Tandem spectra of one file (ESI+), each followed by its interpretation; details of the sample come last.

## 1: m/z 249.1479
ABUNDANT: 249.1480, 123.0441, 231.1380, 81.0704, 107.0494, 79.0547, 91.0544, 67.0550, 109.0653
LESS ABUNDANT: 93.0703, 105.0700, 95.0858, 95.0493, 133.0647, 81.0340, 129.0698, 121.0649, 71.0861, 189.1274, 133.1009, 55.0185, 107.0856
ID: Ion formula C15H21O3+; adduct and structure open. Observed at 2.6 min.
Assigned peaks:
- m/z 55.0185 C3H3O+
- m/z 67.0550 C5H7+
- m/z 71.0861 C5H11+
- m/z 79.0547 C6H7+
- m/z 81.0340 C5H5O+
- m/z 81.0704 C6H9+
- m/z 91.0544 C7H7+
- m/z 93.0703 C7H9+
- m/z 95.0493 C6H7O+
- m/z 95.0858 C7H11+
- m/z 105.0700 C8H9+
- m/z 107.0494 C7H7O+
- m/z 107.0856 C8H11+
- m/z 109.0653 C7H9O+
- m/z 121.0649 C8H9O+
- m/z 123.0441 C7H7O2+
- m/z 129.0698 C10H9+
- m/z 133.0647 C9H9O+
- m/z 133.1009 C10H13+
- m/z 189.1274 C13H17O+
- m/z 231.1380 C15H19O2+
- m/z 249.1480 C15H21O3+ precursor

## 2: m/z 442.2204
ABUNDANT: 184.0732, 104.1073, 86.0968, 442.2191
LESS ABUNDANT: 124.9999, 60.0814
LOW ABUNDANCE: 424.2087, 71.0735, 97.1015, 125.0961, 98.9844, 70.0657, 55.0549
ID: C18H37NO9P+; most likely C18H36NO9P as [M+H]+. No structure assigned. Observed at 2.4 min.
Assigned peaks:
- m/z 60.0814 C3H10N+
- m/z 86.0968 C5H12N+
- m/z 104.1073 C5H14NO+
- m/z 124.9999 C2H6O4P+
- m/z 184.0732 C5H15NO4P+
- m/z 424.2087 C18H35NO8P+
- m/z 442.2191 C18H37NO9P+ precursor

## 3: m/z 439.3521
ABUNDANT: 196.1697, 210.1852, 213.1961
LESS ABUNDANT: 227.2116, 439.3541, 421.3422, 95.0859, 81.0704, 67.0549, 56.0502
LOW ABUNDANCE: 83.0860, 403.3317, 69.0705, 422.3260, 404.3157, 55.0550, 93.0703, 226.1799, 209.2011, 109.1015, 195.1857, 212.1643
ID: Ion formula C25H47N2O4+; adduct and structure open. Observed at 2.7 min.
Assigned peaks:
- m/z 55.0550 C4H7+
- m/z 56.0502 C3H6N+
- m/z 67.0549 C5H7+
- m/z 69.0705 C5H9+
- m/z 81.0704 C6H9+
- m/z 83.0860 C6H11+
- m/z 93.0703 C7H9+
- m/z 95.0859 C7H11+
- m/z 109.1015 C8H13+
- m/z 195.1857 C12H23N2+
- m/z 196.1697 C12H22NO+
- m/z 209.2011 C13H25N2+
- m/z 210.1852 C13H24NO+
- m/z 212.1643 C12H22NO2+
- m/z 213.1961 C12H25N2O+
- m/z 226.1799 C13H24NO2+
- m/z 227.2116 C13H27N2O+
- m/z 403.3317 C25H43N2O2+
- m/z 404.3157 C25H42NO3+
- m/z 421.3422 C25H45N2O3+
- m/z 422.3260 C25H44NO4+
- m/z 439.3541 C25H47N2O4+ precursor

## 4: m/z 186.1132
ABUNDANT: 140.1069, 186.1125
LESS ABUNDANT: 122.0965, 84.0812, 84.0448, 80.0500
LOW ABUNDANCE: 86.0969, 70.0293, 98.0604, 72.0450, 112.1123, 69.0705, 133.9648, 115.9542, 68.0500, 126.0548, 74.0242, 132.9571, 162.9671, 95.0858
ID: Ion formula C9H16NO3+; adduct and structure open. Observed at 2.3 min.
Assigned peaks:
- m/z 70.0293 C3H4NO+
- m/z 72.0450 C3H6NO+
- m/z 80.0500 C5H6N+
- m/z 84.0448 C4H6NO+
- m/z 84.0812 C5H10N+
- m/z 86.0969 C5H12N+
- m/z 98.0604 C5H8NO+
- m/z 112.1123 C7H14N+
- m/z 122.0965 C8H12N+
- m/z 140.1069 C8H14NO+
- m/z 186.1125 C9H16NO3+ precursor

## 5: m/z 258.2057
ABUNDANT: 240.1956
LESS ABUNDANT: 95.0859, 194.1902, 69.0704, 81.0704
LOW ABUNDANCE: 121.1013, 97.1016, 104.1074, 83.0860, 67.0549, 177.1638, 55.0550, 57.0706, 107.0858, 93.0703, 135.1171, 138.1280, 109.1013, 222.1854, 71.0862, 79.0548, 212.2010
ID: C14H28NO3+; most likely C14H27NO3 as [M+H]+. No structure assigned. Observed at 2.7 min.
Assigned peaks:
- m/z 55.0550 C4H7+
- m/z 57.0706 C4H9+
- m/z 67.0549 C5H7+
- m/z 69.0704 C5H9+
- m/z 81.0704 C6H9+
- m/z 83.0860 C6H11+
- m/z 93.0703 C7H9+
- m/z 95.0859 C7H11+
- m/z 97.1016 C7H13+
- m/z 104.1074 C5H14NO+
- m/z 107.0858 C8H11+
- m/z 121.1013 C9H13+
- m/z 135.1171 C10H15+
- m/z 177.1638 C13H21+
- m/z 194.1902 C13H24N+
- m/z 240.1956 C14H26NO2+
Chance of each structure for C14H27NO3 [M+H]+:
- 0.16 14-amino-14-oxotetradecanoic acid, NC(=O)CCCCCCCCCCCCC(=O)O (in silico)
- 0.84 something else

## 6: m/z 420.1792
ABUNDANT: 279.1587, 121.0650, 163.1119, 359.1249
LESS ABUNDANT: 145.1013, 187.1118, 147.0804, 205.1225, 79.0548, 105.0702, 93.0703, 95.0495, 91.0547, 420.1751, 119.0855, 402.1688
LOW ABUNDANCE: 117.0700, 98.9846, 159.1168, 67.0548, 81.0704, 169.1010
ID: Precursor ion composition C25H26NO5+; no structure assigned. Observed at 2.4 min.
Assigned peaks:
- m/z 67.0548 C5H7+
- m/z 79.0548 C6H7+
- m/z 81.0704 C6H9+
- m/z 91.0547 C7H7+
- m/z 93.0703 C7H9+
- m/z 95.0495 C6H7O+
- m/z 105.0702 C8H9+
- m/z 117.0700 C9H9+
- m/z 119.0855 C9H11+
- m/z 121.0650 C8H9O+
- m/z 145.1013 C11H13+
- m/z 147.0804 C10H11O+
- m/z 159.1168 C12H15+
- m/z 163.1119 C11H15O+
- m/z 169.1010 C13H13+
- m/z 187.1118 C13H15O+
- m/z 205.1225 C13H17O2+

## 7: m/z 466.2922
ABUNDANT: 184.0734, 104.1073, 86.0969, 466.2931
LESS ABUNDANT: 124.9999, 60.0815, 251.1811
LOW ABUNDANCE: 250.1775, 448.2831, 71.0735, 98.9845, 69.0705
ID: Lipid: LPC 14:1 (C22H44NO7P, [M+H]+). Double-bond position and branching are not determined. Observed at 2.7 min.
Assigned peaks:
- m/z 60.0815 C3H10N+
- m/z 86.0969 C5H12N+
- m/z 104.1073 C5H14NO+
- m/z 124.9999 C2H6O4P+
- m/z 184.0734 C5H15NO4P+
- m/z 251.1811 C19H23+
- m/z 448.2831 C22H43NO6P+
- m/z 466.2931 C22H45NO7P+ precursor

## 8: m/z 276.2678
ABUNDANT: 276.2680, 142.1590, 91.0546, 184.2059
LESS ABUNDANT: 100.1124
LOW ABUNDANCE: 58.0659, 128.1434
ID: Ion formula C19H34N+; adduct and structure open. Likely class: Benzene and substituted derivatives. Observed at 2.7 min.
Assigned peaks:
- m/z 58.0659 C3H8N+
- m/z 91.0546 C7H7+
- m/z 100.1124 C6H14N+
- m/z 128.1434 C8H18N+
- m/z 142.1590 C9H20N+
- m/z 184.2059 C12H26N+
- m/z 276.2680 C19H34N+ precursor

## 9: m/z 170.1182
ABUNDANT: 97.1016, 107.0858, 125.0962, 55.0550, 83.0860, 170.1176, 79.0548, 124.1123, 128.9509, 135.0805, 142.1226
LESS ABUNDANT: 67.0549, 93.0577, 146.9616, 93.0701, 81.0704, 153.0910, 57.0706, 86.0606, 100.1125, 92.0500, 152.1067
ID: Ion formula C9H16NO2+; adduct and structure open. Observed at 2.3 min.
Assigned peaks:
- m/z 55.0550 C4H7+
- m/z 57.0706 C4H9+
- m/z 67.0549 C5H7+
- m/z 79.0548 C6H7+
- m/z 81.0704 C6H9+
- m/z 83.0860 C6H11+
- m/z 86.0606 C4H8NO+
- m/z 92.0500 C6H6N+
- m/z 93.0577 C6H7N+•
- m/z 93.0701 C7H9+
- m/z 97.1016 C7H13+
- m/z 100.1125 C6H14N+
- m/z 107.0858 C8H11+
- m/z 124.1123 C8H14N+
- m/z 125.0962 C8H13O+
- m/z 135.0805 C9H11O+
- m/z 142.1226 C8H16NO+
- m/z 152.1067 C9H14NO+
- m/z 153.0910 C9H13O2+
- m/z 170.1176 C9H16NO2+ precursor

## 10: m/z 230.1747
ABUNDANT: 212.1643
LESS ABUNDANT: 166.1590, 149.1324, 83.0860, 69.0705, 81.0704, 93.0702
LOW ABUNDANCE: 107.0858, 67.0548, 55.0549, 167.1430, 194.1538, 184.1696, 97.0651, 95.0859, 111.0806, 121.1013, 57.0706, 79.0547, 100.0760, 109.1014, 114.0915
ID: C12H24NO3+; most likely C12H23NO3 as [M+H]+. No structure assigned. Observed at 2.5 min.
Assigned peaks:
- m/z 55.0549 C4H7+
- m/z 57.0706 C4H9+
- m/z 67.0548 C5H7+
- m/z 69.0705 C5H9+
- m/z 81.0704 C6H9+
- m/z 83.0860 C6H11+
- m/z 93.0702 C7H9+
- m/z 95.0859 C7H11+
- m/z 97.0651 C6H9O+
- m/z 107.0858 C8H11+
- m/z 111.0806 C7H11O+
- m/z 121.1013 C9H13+
- m/z 149.1324 C11H17+
- m/z 166.1590 C11H20N+
- m/z 167.1430 C11H19O+
- m/z 184.1696 C11H22NO+
- m/z 194.1538 C12H20NO+
- m/z 212.1643 C12H22NO2+
Chance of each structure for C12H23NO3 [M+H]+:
- 0.21 12-amino-12-oxododecanoic acid, NC(=O)CCCCCCCCCCC(=O)O (in silico)
- 0.79 something else

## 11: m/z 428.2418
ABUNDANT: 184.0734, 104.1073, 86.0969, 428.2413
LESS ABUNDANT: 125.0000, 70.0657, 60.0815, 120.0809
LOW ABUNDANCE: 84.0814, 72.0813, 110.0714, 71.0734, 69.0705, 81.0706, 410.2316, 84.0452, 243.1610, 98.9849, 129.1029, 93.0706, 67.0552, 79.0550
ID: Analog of LPC 10:0; mass difference +15.9949, +O. Ion C18H39NO8P+, neutral C18H38NO8P. Likely change: an extra oxygen (hydroxylated or oxidized form). The scaffold is a hypothesis. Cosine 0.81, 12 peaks. Observed at 2.4 min.
Assigned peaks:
- m/z 60.0815 C3H10N+
- m/z 70.0657 C4H8N+
- m/z 72.0813 C4H10N+
- m/z 81.0706 C6H9+
- m/z 84.0814 C5H10N+
- m/z 86.0969 C5H12N+
- m/z 104.1073 C5H14NO+
- m/z 125.0000 C2H6O4P+
- m/z 184.0734 C5H15NO4P+
- m/z 410.2316 C18H37NO7P+
- m/z 428.2413 C18H39NO8P+ precursor

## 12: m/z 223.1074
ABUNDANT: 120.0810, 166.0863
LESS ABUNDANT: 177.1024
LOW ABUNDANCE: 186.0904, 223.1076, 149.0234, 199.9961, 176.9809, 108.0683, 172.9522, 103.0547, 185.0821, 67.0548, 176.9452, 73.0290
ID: Level 3: C11H14N2O3 | [M+H]+ | Glycyl-L-phenylalanine or isomer | NCC(=O)NC(Cc1ccccc1)C(=O)O. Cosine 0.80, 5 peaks. Observed at 1.0 min.
Assigned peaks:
- m/z 103.0547 C8H7+
- m/z 120.0810 C8H10N+
- m/z 166.0863 C9H12NO2+
- m/z 177.1024 C10H13N2O+
- m/z 223.1076 C11H15N2O3+ precursor

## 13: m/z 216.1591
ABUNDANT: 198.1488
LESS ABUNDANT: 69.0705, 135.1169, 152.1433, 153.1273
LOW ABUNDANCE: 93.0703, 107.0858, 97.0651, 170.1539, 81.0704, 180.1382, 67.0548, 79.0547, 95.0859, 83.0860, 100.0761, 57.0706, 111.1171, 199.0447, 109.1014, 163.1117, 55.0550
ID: Level 3: related to the [M+H]+ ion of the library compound, CCCC(C)CC(CN)CC(=O)O, with +CO (+27.9949 Da). Formula C11H21NO3, [M+H]+. The formula is firmer than the structure. Observed at 2.5 min.
Assigned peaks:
- m/z 55.0550 C4H7+
- m/z 57.0706 C4H9+
- m/z 67.0548 C5H7+
- m/z 69.0705 C5H9+
- m/z 79.0547 C6H7+
- m/z 81.0704 C6H9+
- m/z 83.0860 C6H11+
- m/z 93.0703 C7H9+
- m/z 95.0859 C7H11+
- m/z 97.0651 C6H9O+
- m/z 100.0761 C5H10NO+
- m/z 107.0858 C8H11+
- m/z 109.1014 C8H13+
- m/z 111.1171 C8H15+
- m/z 135.1169 C10H15+
- m/z 152.1433 C10H18N+
- m/z 153.1273 C10H17O+
- m/z 163.1117 C11H15O+
- m/z 170.1539 C10H20NO+
- m/z 180.1382 C11H18NO+
- m/z 198.1488 C11H20NO2+

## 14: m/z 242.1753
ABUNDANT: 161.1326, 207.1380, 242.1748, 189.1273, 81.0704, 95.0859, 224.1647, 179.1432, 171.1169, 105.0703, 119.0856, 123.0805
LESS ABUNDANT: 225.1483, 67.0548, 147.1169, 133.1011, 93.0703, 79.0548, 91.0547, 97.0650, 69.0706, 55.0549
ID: Ion formula C13H24NO3+; adduct and structure open. Observed at 2.4 min.
Assigned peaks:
- m/z 55.0549 C4H7+
- m/z 67.0548 C5H7+
- m/z 69.0706 C5H9+
- m/z 79.0548 C6H7+
- m/z 81.0704 C6H9+
- m/z 91.0547 C7H7+
- m/z 93.0703 C7H9+
- m/z 95.0859 C7H11+
- m/z 97.0650 C6H9O+
- m/z 105.0703 C8H9+
- m/z 119.0856 C9H11+
- m/z 123.0805 C8H11O+
- m/z 133.1011 C10H13+
- m/z 147.1169 C11H15+
- m/z 161.1326 C12H17+
- m/z 171.1169 C13H15+
- m/z 179.1432 C12H19O+
- m/z 189.1273 C13H17O+
- m/z 207.1380 C13H19O2+
- m/z 224.1647 C13H22NO2+
- m/z 225.1483 C13H21O3+
- m/z 242.1748 C13H24NO3+ precursor

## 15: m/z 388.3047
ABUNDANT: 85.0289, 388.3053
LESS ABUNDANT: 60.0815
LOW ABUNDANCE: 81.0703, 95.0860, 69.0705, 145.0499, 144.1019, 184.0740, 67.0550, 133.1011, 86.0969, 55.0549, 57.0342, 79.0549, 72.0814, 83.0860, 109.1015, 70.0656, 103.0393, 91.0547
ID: [M+H]+ of CAR 14:0;O, C21H41NO5 (rule-based lipid annotation). The places of the oxygens and of any double bond are not determined. Observed at 2.7 min.
Assigned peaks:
- m/z 60.0815 C3H10N+
- m/z 69.0705 C5H9+
- m/z 81.0703 C6H9+
- m/z 85.0289 C4H5O2+
- m/z 95.0860 C7H11+
- m/z 144.1019 C7H14NO2+
- m/z 145.0499 C6H9O4+
- m/z 388.3053 C21H42NO5+ precursor

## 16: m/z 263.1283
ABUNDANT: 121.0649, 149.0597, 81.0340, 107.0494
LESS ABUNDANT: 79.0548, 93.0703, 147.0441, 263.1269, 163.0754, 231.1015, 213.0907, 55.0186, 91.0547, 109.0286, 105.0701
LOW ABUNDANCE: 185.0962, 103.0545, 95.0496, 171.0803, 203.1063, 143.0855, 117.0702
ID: Ion formula C15H19O4+; adduct and structure open. Observed at 2.4 min.
Assigned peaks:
- m/z 55.0186 C3H3O+
- m/z 79.0548 C6H7+
- m/z 81.0340 C5H5O+
- m/z 91.0547 C7H7+
- m/z 93.0703 C7H9+
- m/z 95.0496 C6H7O+
- m/z 103.0545 C8H7+
- m/z 105.0701 C8H9+
- m/z 107.0494 C7H7O+
- m/z 109.0286 C6H5O2+
- m/z 117.0702 C9H9+
- m/z 121.0649 C8H9O+
- m/z 143.0855 C11H11+
- m/z 147.0441 C9H7O2+
- m/z 149.0597 C9H9O2+
- m/z 163.0754 C10H11O2+
- m/z 171.0803 C12H11O+
- m/z 185.0962 C13H13O+
- m/z 203.1063 C13H15O2+
- m/z 213.0907 C14H13O2+
- m/z 231.1015 C14H15O3+
- m/z 263.1269 C15H19O4+ precursor

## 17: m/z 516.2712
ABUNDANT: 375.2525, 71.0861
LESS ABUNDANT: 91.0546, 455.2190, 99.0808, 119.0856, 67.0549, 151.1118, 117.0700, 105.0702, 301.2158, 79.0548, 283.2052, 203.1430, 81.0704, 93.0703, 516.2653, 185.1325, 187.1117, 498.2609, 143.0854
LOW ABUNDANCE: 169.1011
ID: Ion formula C25H43NO8P+; adduct and structure open. Observed at 2.7 min.
Assigned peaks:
- m/z 67.0549 C5H7+
- m/z 71.0861 C5H11+
- m/z 79.0548 C6H7+
- m/z 81.0704 C6H9+
- m/z 91.0546 C7H7+
- m/z 93.0703 C7H9+
- m/z 99.0808 C6H11O+
- m/z 105.0702 C8H9+
- m/z 117.0700 C9H9+
- m/z 119.0856 C9H11+
- m/z 143.0854 C11H11+
- m/z 151.1118 C10H15O+
- m/z 169.1011 C13H13+
- m/z 185.1325 C14H17+
- m/z 187.1117 C13H15O+
- m/z 203.1430 C14H19O+
- m/z 301.2158 C20H29O2+
- m/z 375.2525 C23H35O4+
- m/z 455.2190 C23H36O7P+
- m/z 498.2609 C25H41NO7P+

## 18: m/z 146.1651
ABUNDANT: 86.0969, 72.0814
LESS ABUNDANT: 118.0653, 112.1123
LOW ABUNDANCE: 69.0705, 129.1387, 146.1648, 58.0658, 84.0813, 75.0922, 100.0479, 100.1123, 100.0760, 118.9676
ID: C7H20N3+; most likely C7H19N3 as [M+H]+. No structure assigned. Likely class: Organonitrogen compounds. Observed at 1.1 min.
Assigned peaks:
- m/z 69.0705 C5H9+
- m/z 72.0814 C4H10N+
- m/z 86.0969 C5H12N+
- m/z 129.1387 C7H17N2+
- m/z 146.1648 C7H20N3+ precursor

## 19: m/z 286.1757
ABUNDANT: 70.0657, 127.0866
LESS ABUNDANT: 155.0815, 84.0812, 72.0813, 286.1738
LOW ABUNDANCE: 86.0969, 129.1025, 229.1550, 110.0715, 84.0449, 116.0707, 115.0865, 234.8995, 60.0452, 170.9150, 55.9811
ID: C13H24N3O4+; most likely C13H23N3O4 as [M+H]+. No structure assigned. Observed at 2.0 min.
Assigned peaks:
- m/z 70.0657 C4H8N+
- m/z 72.0813 C4H10N+
- m/z 84.0449 C4H6NO+
- m/z 84.0812 C5H10N+
- m/z 86.0969 C5H12N+
- m/z 110.0715 C5H8N3+
- m/z 127.0866 C6H11N2O+
- m/z 129.1025 C6H13N2O+
- m/z 155.0815 C7H11N2O2+
- m/z 229.1550 C11H21N2O3+
- m/z 286.1738 C13H24N3O4+ precursor
Chance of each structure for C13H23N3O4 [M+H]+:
- 0.16 Gly-Pro-Ile, CCC(C)C(NC(=O)C1CCCN1C(=O)CN)C(=O)O
- 0.10 Gly-Pro-Leu, CC(C)CC(NC(=O)C1CCCN1C(=O)CN)C(=O)O
- 0.74 something else

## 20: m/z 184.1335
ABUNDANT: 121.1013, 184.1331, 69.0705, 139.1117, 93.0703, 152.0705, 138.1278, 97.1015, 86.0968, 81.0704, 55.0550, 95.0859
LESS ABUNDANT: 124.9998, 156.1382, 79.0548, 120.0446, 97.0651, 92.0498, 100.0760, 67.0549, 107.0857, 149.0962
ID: Ion formula C10H18NO2+; adduct and structure open. Observed at 2.4 min.
Assigned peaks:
- m/z 55.0550 C4H7+
- m/z 67.0549 C5H7+
- m/z 69.0705 C5H9+
- m/z 79.0548 C6H7+
- m/z 81.0704 C6H9+
- m/z 86.0968 C5H12N+
- m/z 92.0498 C6H6N+
- m/z 93.0703 C7H9+
- m/z 95.0859 C7H11+
- m/z 97.0651 C6H9O+
- m/z 97.1015 C7H13+
- m/z 100.0760 C5H10NO+
- m/z 107.0857 C8H11+
- m/z 121.1013 C9H13+
- m/z 138.1278 C9H16N+
- m/z 139.1117 C9H15O+
- m/z 149.0962 C10H13O+
- m/z 156.1382 C9H18NO+
- m/z 184.1331 C10H18NO2+ precursor

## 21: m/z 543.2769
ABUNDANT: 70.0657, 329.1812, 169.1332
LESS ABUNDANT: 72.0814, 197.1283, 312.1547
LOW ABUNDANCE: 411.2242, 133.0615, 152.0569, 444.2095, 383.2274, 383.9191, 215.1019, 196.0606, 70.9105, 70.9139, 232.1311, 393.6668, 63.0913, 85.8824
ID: C23H39N6O9+; most likely C23H38N6O9 as [M+H]+. No structure assigned. Observed at 1.3 min.
Assigned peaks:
- m/z 70.0657 C4H8N+
- m/z 72.0814 C4H10N+
- m/z 133.0615 C4H9N2O3+
- m/z 152.0569 C5H6N5O+
- m/z 169.1332 C9H17N2O+
- m/z 197.1283 C10H17N2O2+
- m/z 411.2242 C19H31N4O6+
Chance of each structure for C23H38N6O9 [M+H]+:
- 0.20 CC(C)C(N)C(=O)NC(CC(=O)O)C(=O)N1CCCC1C(=O)NC(C(=O)NC(CC(N)=O)C(=O)O)C(C)C (in silico)
- 0.80 something else

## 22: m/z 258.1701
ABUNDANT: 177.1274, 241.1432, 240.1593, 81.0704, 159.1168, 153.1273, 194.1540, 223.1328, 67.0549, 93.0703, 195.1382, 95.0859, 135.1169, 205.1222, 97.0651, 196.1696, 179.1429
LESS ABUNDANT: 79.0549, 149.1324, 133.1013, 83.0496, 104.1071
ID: Ion formula C13H24NO4+; adduct and structure open. Observed at 2.4 min.
Assigned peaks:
- m/z 67.0549 C5H7+
- m/z 79.0549 C6H7+
- m/z 81.0704 C6H9+
- m/z 83.0496 C5H7O+
- m/z 93.0703 C7H9+
- m/z 95.0859 C7H11+
- m/z 97.0651 C6H9O+
- m/z 104.1071 C5H14NO+
- m/z 133.1013 C10H13+
- m/z 135.1169 C10H15+
- m/z 149.1324 C11H17+
- m/z 153.1273 C10H17O+
- m/z 159.1168 C12H15+
- m/z 177.1274 C12H17O+
- m/z 179.1429 C12H19O+
- m/z 194.1540 C12H20NO+
- m/z 195.1382 C12H19O2+
- m/z 196.1696 C12H22NO+
- m/z 205.1222 C13H17O2+
- m/z 223.1328 C13H19O3+
- m/z 240.1593 C13H22NO3+
- m/z 241.1432 C13H21O4+

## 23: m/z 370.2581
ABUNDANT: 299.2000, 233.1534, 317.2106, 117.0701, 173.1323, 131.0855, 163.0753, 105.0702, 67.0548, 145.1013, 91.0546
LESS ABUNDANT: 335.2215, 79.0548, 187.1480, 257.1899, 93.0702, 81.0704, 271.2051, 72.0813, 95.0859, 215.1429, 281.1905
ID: Ion formula C20H36NO5+; adduct and structure open. Observed at 2.6 min.
Assigned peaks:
- m/z 67.0548 C5H7+
- m/z 79.0548 C6H7+
- m/z 81.0704 C6H9+
- m/z 91.0546 C7H7+
- m/z 93.0702 C7H9+
- m/z 95.0859 C7H11+
- m/z 105.0702 C8H9+
- m/z 117.0701 C9H9+
- m/z 131.0855 C10H11+
- m/z 145.1013 C11H13+
- m/z 163.0753 C10H11O2+
- m/z 173.1323 C13H17+
- m/z 187.1480 C14H19+
- m/z 257.1899 C18H25O+
- m/z 271.2051 C19H27O+
- m/z 281.1905 C20H25O+
- m/z 299.2000 C20H27O2+
- m/z 317.2106 C20H29O3+
- m/z 335.2215 C20H31O4+

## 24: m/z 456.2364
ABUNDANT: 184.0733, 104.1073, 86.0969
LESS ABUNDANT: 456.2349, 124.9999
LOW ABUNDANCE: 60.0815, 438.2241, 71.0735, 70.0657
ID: C19H39NO9P+; most likely C19H38NO9P as [M+H]+. No structure assigned. Likely class: Glycerophospholipids. Observed at 2.4 min.
Assigned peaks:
- m/z 60.0815 C3H10N+
- m/z 86.0969 C5H12N+
- m/z 104.1073 C5H14NO+
- m/z 124.9999 C2H6O4P+
- m/z 184.0733 C5H15NO4P+
- m/z 438.2241 C19H37NO8P+
- m/z 456.2349 C19H39NO9P+ precursor
Chance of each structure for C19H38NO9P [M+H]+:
- 0.13 CCOC(=O)CCCCCCCC(=O)OCC(O)COP(=O)([O-])OCC[N+](C)(C)C (in silico)
- 0.87 something else

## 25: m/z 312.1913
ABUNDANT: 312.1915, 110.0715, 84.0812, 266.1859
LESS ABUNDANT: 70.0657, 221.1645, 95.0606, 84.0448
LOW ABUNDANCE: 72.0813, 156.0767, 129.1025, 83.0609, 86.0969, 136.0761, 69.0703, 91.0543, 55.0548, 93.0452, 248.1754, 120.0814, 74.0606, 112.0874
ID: C15H26N3O4+; most likely C15H25N3O4 as [M+H]+. No structure assigned. Observed at 2.0 min.
Assigned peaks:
- m/z 55.0548 C4H7+
- m/z 69.0703 C5H9+
- m/z 70.0657 C4H8N+
- m/z 72.0813 C4H10N+
- m/z 74.0606 C3H8NO+
- m/z 83.0609 C4H7N2+
- m/z 84.0448 C4H6NO+
- m/z 84.0812 C5H10N+
- m/z 86.0969 C5H12N+
- m/z 91.0543 C7H7+
- m/z 93.0452 C5H5N2+
- m/z 95.0606 C5H7N2+
- m/z 110.0715 C5H8N3+
- m/z 112.0874 C5H10N3+
- m/z 120.0814 C8H10N+
- m/z 129.1025 C6H13N2O+
- m/z 136.0761 C8H10NO+
- m/z 156.0767 C6H10N3O2+
- m/z 221.1645 C13H21N2O+
- m/z 248.1754 C14H22N3O+
- m/z 266.1859 C14H24N3O2+
- m/z 312.1915 C15H26N3O4+ precursor
Chance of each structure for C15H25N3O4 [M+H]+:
- 0.10 O=C(CCCCCCCCO)NC(Cc1cnc[nH]1)C(=O)O (in silico)
- 0.07 CCCCCCCC(O)C(=O)NC(Cc1cnc[nH]1)C(=O)O (in silico)
- 0.04 CCCCCC1OC(O)CC1n1cnc(CC(N)C(=O)O)c1
- 0.79 something else

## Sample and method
Sample origin: Golden Syrian hamster
Mass spectrometer: Q Exactive Plus
Material: spleen
Method: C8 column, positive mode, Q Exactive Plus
Health: infected with Leishmania donovani
Treatment: antibiotics
Data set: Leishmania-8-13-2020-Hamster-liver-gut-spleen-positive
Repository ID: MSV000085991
